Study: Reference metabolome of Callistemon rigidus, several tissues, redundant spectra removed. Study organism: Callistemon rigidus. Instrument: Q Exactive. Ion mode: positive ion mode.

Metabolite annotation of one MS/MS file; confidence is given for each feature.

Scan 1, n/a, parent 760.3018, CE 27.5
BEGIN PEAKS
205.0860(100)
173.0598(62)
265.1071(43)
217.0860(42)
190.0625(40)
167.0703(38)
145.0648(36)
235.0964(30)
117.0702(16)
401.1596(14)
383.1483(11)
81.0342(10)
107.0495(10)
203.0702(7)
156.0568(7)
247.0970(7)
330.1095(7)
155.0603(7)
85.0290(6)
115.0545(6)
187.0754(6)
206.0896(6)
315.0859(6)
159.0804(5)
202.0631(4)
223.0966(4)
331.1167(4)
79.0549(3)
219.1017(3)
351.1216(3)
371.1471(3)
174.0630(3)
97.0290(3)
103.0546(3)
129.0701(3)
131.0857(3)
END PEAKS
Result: [M+NH4]+, C34H46O18, COc1cc(C2OCC3C(c4cc(OC)c(OC5OC(CO)C(O)C(O)C5O)c(OC)c4)OCC23)cc(OC)c1OC1OC(CO)C(O)C(O)C1O, Eleutheroside E [level 2] Isomers are not excluded.
Assigned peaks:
- 79.0549: C6H7+
- 81.0342: C5H5O+
- 85.0290: C4H5O2+
- 97.0290: C5H5O2+
- 107.0495: C7H7O+
- 115.0545: C9H7+
- 117.0702: C9H9+
- 129.0701: C10H9+
- 131.0857: C10H11+
- 145.0648: C10H9O+
- 159.0804: C11H11O+
- 167.0703: C9H11O3+
- 173.0598: C11H9O2+
- 187.0754: C12H11O2+
- 190.0625: C11H10O3+•
- 203.0702: C12H11O3+
- 205.0860: C12H13O3+
- 217.0860: C13H13O3+
- 219.1017: C13H15O3+
- 235.0964: C13H15O4+
- 247.0970: C14H15O4+
- 265.1071: C14H17O5+
- 315.0859: C17H15O6+
- 383.1483: C22H23O6+
- 401.1596: C22H25O7+

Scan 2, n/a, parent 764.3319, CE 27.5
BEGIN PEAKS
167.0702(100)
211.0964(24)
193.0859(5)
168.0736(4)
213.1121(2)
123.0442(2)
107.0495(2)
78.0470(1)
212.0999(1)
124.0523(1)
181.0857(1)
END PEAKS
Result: Ion C34H54NO18+, likely [M+NH4]+ of C34H50O18; structure open. Confidence 0.99.
Assigned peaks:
- 167.0702: C9H11O3+
- 193.0859: C11H13O3+
- 211.0964: C11H15O4+

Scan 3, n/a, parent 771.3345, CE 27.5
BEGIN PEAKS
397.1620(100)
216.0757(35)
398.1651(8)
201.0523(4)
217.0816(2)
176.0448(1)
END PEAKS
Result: Composition C42H52NaO12+; not identified further. Confidence 0.94.
Assigned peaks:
- 216.0757: C11H13NaO3+•
- 397.1620: C21H26NaO6+

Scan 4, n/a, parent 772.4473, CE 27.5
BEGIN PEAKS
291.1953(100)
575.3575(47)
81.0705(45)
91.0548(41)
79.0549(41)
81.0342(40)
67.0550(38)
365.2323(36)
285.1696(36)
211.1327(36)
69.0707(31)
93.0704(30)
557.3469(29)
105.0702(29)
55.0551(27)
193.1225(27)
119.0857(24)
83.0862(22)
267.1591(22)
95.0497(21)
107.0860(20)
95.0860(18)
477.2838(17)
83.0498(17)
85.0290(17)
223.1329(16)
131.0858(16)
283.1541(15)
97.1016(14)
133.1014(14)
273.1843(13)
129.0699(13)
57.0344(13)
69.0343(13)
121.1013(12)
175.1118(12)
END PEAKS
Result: Ion C39H66NO14+, likely [M+NH4]+ of C39H62O14; structure open. Confidence 0.94.
Assigned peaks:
- 55.0551: C4H7+
- 57.0344: C3H5O+
- 67.0550: C5H7+
- 69.0343: C4H5O+
- 69.0707: C5H9+
- 79.0549: C6H7+
- 81.0342: C5H5O+
- 81.0705: C6H9+
- 83.0498: C5H7O+
- 83.0862: C6H11+
- 85.0290: C4H5O2+
- 91.0548: C7H7+
- 93.0704: C7H9+
- 95.0497: C6H7O+
- 95.0860: C7H11+
- 97.1016: C7H13+
- 105.0702: C8H9+
- 107.0860: C8H11+
- 119.0857: C9H11+
- 121.1013: C9H13+
- 129.0699: C10H9+
- 131.0858: C10H11+
- 133.1014: C10H13+
- 175.1118: C12H15O+
- 193.1225: C12H17O2+
- 211.1327: C12H19O3+
- 223.1329: C13H19O3+
- 267.1591: C15H23O4+
- 273.1843: C18H25O2+
- 283.1541: C15H23O5+
- 285.1696: C15H25O5+
- 291.1953: C18H27O3+
- 365.2323: C21H33O5+
- 477.2838: C27H41O7+
- 575.3575: C33H51O8+ (C6H15NO6 lost)

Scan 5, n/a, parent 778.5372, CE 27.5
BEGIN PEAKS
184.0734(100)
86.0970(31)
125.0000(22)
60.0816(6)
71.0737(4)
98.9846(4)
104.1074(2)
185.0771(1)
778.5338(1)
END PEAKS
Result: PC 36:6, C44H76NO8P, [M+H]+; phosphatidylcholine by its class-specific fragments.
Assigned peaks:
- 60.0816: C3H10N+
- 86.0970: C5H12N+
- 125.0000: C2H6O4P+
- 184.0734: C5H15NO4P+
- 778.5338: precursor

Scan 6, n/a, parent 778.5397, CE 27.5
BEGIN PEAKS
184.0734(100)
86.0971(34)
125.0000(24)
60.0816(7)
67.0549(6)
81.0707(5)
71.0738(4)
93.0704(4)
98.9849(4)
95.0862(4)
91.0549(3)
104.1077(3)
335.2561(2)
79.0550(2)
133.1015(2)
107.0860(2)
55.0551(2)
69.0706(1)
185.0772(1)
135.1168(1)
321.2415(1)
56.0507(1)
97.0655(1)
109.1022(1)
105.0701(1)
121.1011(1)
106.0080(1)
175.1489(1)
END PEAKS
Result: Fragments are those of a phosphatidylcholine. Mass fits PC 36:6, C44H76NO8P, as [M+H]+. Only the total of carbons and double bonds is known.
Assigned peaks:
- 60.0816: C3H10N+
- 67.0549: C5H7+
- 81.0707: C6H9+
- 86.0971: C5H12N+
- 93.0704: C7H9+
- 98.9849: H4O4P+
- 125.0000: C2H6O4P+
- 184.0734: C5H15NO4P+

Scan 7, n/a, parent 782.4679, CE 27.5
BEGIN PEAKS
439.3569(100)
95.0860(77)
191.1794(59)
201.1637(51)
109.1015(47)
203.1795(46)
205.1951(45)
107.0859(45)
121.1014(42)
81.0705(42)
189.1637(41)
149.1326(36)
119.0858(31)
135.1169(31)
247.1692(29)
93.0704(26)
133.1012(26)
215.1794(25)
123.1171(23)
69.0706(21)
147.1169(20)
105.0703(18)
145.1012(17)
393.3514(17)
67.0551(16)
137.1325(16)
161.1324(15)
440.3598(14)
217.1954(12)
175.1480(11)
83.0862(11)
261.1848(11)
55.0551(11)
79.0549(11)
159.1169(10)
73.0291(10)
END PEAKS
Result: Ion C41H68NO13+, likely [M+NH4]+ of C41H64O13; structure open. Confidence 0.99.
Structure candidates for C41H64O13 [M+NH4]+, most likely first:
- Narcissiflorine, CC1(C)CCC2(C(=O)O)CCC3(C)C(=CCC4C5(C)CCC(OC6OC(C(=O)O)C(OC7OC(CO)C(O)C7O)C(O)C6O)C(C)(C)C5CCC43C)C2C1 (0.16)
- Momordin Ic, CC1(C)CCC2(C(=O)O)CCC3(C)C(=CCC4C5(C)CCC(OC6OC(C(=O)O)C(O)C(OC7OCC(O)C(O)C7O)C6O)C(C)(C)C5CCC43C)C2C1 (0.11)
- something else (0.73)
Assigned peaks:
- 55.0551: C4H7+
- 67.0551: C5H7+
- 69.0706: C5H9+
- 73.0291: C3H5O2+
- 79.0549: C6H7+
- 81.0705: C6H9+
- 83.0862: C6H11+
- 93.0704: C7H9+
- 95.0860: C7H11+
- 105.0703: C8H9+
- 107.0859: C8H11+
- 109.1015: C8H13+
- 119.0858: C9H11+
- 121.1014: C9H13+
- 123.1171: C9H15+
- 133.1012: C10H13+
- 135.1169: C10H15+
- 137.1325: C10H17+
- 145.1012: C11H13+
- 147.1169: C11H15+
- 149.1326: C11H17+
- 159.1169: C12H15+
- 161.1324: C12H17+
- 175.1480: C13H19+
- 189.1637: C14H21+
- 191.1794: C14H23+
- 201.1637: C15H21+
- 203.1795: C15H23+
- 205.1951: C15H25+
- 215.1794: C16H23+
- 217.1954: C16H25+
- 247.1692: C16H23O2+
- 261.1848: C17H25O2+
- 393.3514: C29H45+
- 439.3569: C30H47O2+

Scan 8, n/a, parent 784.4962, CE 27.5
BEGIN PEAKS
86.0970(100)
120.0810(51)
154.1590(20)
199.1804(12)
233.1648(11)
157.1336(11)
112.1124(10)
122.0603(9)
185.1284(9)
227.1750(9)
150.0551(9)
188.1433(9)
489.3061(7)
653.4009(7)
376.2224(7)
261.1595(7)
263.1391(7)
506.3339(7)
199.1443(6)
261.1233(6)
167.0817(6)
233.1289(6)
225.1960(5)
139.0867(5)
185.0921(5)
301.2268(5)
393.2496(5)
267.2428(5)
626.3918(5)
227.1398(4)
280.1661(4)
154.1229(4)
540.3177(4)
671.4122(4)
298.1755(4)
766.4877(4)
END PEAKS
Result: Ion C41H66N7O8+, likely [M+H]+ of C41H65N7O8; structure open. Confidence 0.98.
Assigned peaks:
- 86.0970: C5H12N+
- 112.1124: C7H14N+
- 120.0810: C8H10N+
- 122.0603: C7H8NO+
- 139.0867: C7H11N2O+
- 150.0551: C8H8NO2+
- 154.1229: C9H16NO+
- 154.1590: C10H20N+
- 157.1336: C8H17N2O+
- 167.0817: C8H11N2O2+
- 185.0921: C8H13N2O3+
- 185.1284: C9H17N2O2+
- 188.1433: C13H18N+
- 199.1443: C10H19N2O2+
- 199.1804: C11H23N2O+
- 225.1960: C13H25N2O+
- 227.1398: C11H19N2O3+
- 227.1750: C12H23N2O2+
- 233.1289: C13H17N2O2+
- 233.1648: C14H21N2O+
- 261.1233: C14H17N2O3+
- 261.1595: C15H21N2O2+
- 263.1391: C14H19N2O3+
- 267.2428: C16H31N2O+
- 280.1661: C14H22N3O3+
- 506.3339: C26H44N5O5+
- 540.3177: C29H42N5O5+
- 626.3918: C34H52N5O6+ (C7H14N2O2 lost)
- 653.4009: C35H53N6O6+ (C6H13NO2 lost)
- 671.4122: C35H55N6O7+ (C6H11NO lost)

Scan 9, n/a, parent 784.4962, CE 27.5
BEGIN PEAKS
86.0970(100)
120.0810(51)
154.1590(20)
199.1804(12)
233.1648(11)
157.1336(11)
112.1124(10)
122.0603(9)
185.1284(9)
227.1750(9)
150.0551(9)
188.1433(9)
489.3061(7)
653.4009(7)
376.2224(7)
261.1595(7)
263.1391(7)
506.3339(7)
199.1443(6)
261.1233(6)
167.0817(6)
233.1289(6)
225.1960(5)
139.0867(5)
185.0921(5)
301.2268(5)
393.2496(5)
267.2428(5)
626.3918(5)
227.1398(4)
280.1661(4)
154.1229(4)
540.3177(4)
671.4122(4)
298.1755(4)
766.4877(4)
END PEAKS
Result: Ion C41H66N7O8+, likely [M+H]+ of C41H65N7O8; structure open. Confidence 0.98.
Assigned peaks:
- 86.0970: C5H12N+
- 112.1124: C7H14N+
- 120.0810: C8H10N+
- 122.0603: C7H8NO+
- 139.0867: C7H11N2O+
- 150.0551: C8H8NO2+
- 154.1229: C9H16NO+
- 154.1590: C10H20N+
- 157.1336: C8H17N2O+
- 167.0817: C8H11N2O2+
- 185.0921: C8H13N2O3+
- 185.1284: C9H17N2O2+
- 188.1433: C13H18N+
- 199.1443: C10H19N2O2+
- 199.1804: C11H23N2O+
- 225.1960: C13H25N2O+
- 227.1398: C11H19N2O3+
- 227.1750: C12H23N2O2+
- 233.1289: C13H17N2O2+
- 233.1648: C14H21N2O+
- 261.1233: C14H17N2O3+
- 261.1595: C15H21N2O2+
- 263.1391: C14H19N2O3+
- 267.2428: C16H31N2O+
- 280.1661: C14H22N3O3+
- 506.3339: C26H44N5O5+
- 540.3177: C29H42N5O5+
- 626.3918: C34H52N5O6+ (C7H14N2O2 lost)
- 653.4009: C35H53N6O6+ (C6H13NO2 lost)
- 671.4122: C35H55N6O7+ (C6H11NO lost)

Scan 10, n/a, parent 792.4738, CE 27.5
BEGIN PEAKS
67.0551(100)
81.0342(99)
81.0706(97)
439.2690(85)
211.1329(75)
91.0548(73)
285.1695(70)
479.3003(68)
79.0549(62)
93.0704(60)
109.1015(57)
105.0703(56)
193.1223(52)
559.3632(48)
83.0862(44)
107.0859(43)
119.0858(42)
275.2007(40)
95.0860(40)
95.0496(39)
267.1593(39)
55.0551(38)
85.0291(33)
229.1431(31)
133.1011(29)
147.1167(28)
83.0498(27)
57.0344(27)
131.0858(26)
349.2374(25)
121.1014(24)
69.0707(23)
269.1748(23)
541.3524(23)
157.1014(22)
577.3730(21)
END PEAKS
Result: Ion C39H70NO15+, likely [M+NH4]+ of C39H66O15; structure open. Confidence 0.94.
Assigned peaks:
- 55.0551: C4H7+
- 57.0344: C3H5O+
- 67.0551: C5H7+
- 69.0707: C5H9+
- 79.0549: C6H7+
- 81.0342: C5H5O+
- 81.0706: C6H9+
- 83.0498: C5H7O+
- 83.0862: C6H11+
- 85.0291: C4H5O2+
- 91.0548: C7H7+
- 93.0704: C7H9+
- 95.0496: C6H7O+
- 95.0860: C7H11+
- 105.0703: C8H9+
- 107.0859: C8H11+
- 109.1015: C8H13+
- 119.0858: C9H11+
- 121.1014: C9H13+
- 131.0858: C10H11+
- 133.1011: C10H13+
- 147.1167: C11H15+
- 157.1014: C12H13+
- 193.1223: C12H17O2+
- 211.1329: C12H19O3+
- 229.1431: C12H21O4+
- 267.1593: C15H23O4+
- 269.1748: C15H25O4+
- 275.2007: C18H27O2+
- 285.1695: C15H25O5+
- 349.2374: C21H33O4+
- 439.2690: C24H39O7+
- 479.3003: C27H43O7+

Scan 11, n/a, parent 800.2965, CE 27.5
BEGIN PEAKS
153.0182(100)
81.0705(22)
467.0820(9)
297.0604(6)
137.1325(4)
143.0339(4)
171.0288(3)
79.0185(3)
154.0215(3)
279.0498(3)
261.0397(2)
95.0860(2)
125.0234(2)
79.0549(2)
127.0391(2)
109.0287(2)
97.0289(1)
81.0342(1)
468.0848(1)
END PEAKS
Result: Ion C36H50NO19+, likely [M+NH4]+ of C36H46O19; structure open. Confidence 0.98.
Assigned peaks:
- 81.0705: C6H9+
- 137.1325: C10H17+
- 143.0339: C6H7O4+
- 153.0182: C7H5O4+
- 297.0604: C13H13O8+
- 467.0820: C20H19O13+

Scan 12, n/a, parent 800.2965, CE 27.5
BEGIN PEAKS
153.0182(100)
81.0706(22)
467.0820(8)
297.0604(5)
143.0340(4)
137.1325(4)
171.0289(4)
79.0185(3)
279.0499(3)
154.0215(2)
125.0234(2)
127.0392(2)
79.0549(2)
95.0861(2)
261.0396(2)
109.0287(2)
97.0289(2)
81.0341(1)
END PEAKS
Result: Ion C36H50NO19+, likely [M+NH4]+ of C36H46O19; structure open. Confidence 0.98.
Assigned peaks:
- 81.0706: C6H9+
- 143.0340: C6H7O4+
- 153.0182: C7H5O4+
- 297.0604: C13H13O8+
- 467.0820: C20H19O13+
